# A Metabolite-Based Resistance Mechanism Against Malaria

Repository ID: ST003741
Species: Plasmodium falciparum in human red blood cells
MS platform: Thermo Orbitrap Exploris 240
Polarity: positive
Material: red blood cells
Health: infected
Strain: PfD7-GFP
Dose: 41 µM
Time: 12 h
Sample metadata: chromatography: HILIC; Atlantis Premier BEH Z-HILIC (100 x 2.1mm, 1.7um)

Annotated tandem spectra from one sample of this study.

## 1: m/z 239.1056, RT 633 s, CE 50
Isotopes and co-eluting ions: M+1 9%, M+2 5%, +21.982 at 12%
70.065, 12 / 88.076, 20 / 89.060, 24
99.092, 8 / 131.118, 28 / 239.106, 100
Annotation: [M+H]+ of C8H18N2O4S: 4-(2-Hydroxyethyl)-1-piperazineethanesulfonic acid, O=S(=O)(O)CCN1CCN(CCO)CC1. Likely class: Diazinanes.
Chance of each structure for C8H18N2O4S [M+H]+: 4-(2-Hydroxyethyl)-1-piperazineethanesulfonic acid, O=S(=O)(O)CCN1CCN(CCO)CC1 0.93; none of these 0.07
Peak formulas, by exact mass: m/z 70.065 C4H8N+ (loss of C4H11NO4S); m/z 88.076 C4H10NO+ (loss of C4H9NO3S); m/z 89.060 C4H9O2+ (loss of C4H10N2O2S); m/z 99.092 C5H11N2+ (loss of C3H8O4S); m/z 131.118 C6H15N2O+ (loss of C2H4O3S); m/z 239.106 C8H19N2O4S+ (precursor)

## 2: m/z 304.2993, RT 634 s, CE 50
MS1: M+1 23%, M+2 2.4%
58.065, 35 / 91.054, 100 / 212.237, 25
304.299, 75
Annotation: Benzododecinium, CCCCCCCCCCCC[N+](C)(C)Cc1ccccc1 or a close isomer (C21H38N, [M]+).
Chance of each structure for C21H38N [M]+: Benzododecinium, CCCCCCCCCCCC[N+](C)(C)Cc1ccccc1 0.97; none of these 0.03
Peak formulas, by exact mass: m/z 58.065 C3H8N+; m/z 91.054 C7H7+; m/z 212.237 C14H30N+ (loss of C7H8); m/z 304.299 C21H38N+ (precursor)

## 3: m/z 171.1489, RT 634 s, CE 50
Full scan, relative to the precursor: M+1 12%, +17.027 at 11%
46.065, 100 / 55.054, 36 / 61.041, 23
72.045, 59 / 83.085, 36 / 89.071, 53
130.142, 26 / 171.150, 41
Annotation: [M+H]+ of C9H18N2O: 3-Cyclohexyl-1,1-dimethylurea, CN(C)C(=O)NC1CCCCC1. Likely class: Organic carbonic acids and derivatives.
Chance of each structure for C9H18N2O [M+H]+: 3-Cyclohexyl-1,1-dimethylurea, CN(C)C(=O)NC1CCCCC1 0.91; none of these 0.09
Peak formulas, by exact mass: m/z 46.065 C2H8N+ (loss of C7H11NO); m/z 55.054 C4H7+ (loss of C5H12N2O); m/z 72.045 C3H6NO+ (loss of C6H13N); m/z 83.085 C6H11+ (loss of C3H8N2O); m/z 89.071 C3H9N2O+ (loss of C6H10); m/z 171.150 C9H19N2O+ (precursor)

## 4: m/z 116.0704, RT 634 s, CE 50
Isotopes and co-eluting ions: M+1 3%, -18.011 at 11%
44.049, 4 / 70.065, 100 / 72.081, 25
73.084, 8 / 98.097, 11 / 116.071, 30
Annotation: [M+H]+ of C5H9NO2: Proline, O=C(O)C1CCCN1.
Chance of each structure for C5H9NO2 [M+H]+: Proline, O=C(O)C1CCCN1 0.95; none of these 0.05
Peak formulas, by exact mass: m/z 44.049 C2H6N+ (loss of C3H4O2); m/z 70.065 C4H8N+ pyrrolinium (proline/pyrrolidine immonium); m/z 72.081 C4H10N+ (loss of CO2); m/z 116.071 C5H10NO2+ (precursor)

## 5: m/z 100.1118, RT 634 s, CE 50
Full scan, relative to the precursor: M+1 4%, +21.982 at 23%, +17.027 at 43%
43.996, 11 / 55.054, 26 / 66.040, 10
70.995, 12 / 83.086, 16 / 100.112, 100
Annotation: Composition C6H14N+; not identified further. Likely class: Organonitrogen compounds.
Peak formulas, by exact mass: m/z 55.054 C4H7+ (loss of C2H7N); m/z 83.086 C6H11+ (loss of NH3); m/z 100.112 C6H14N+ (precursor)
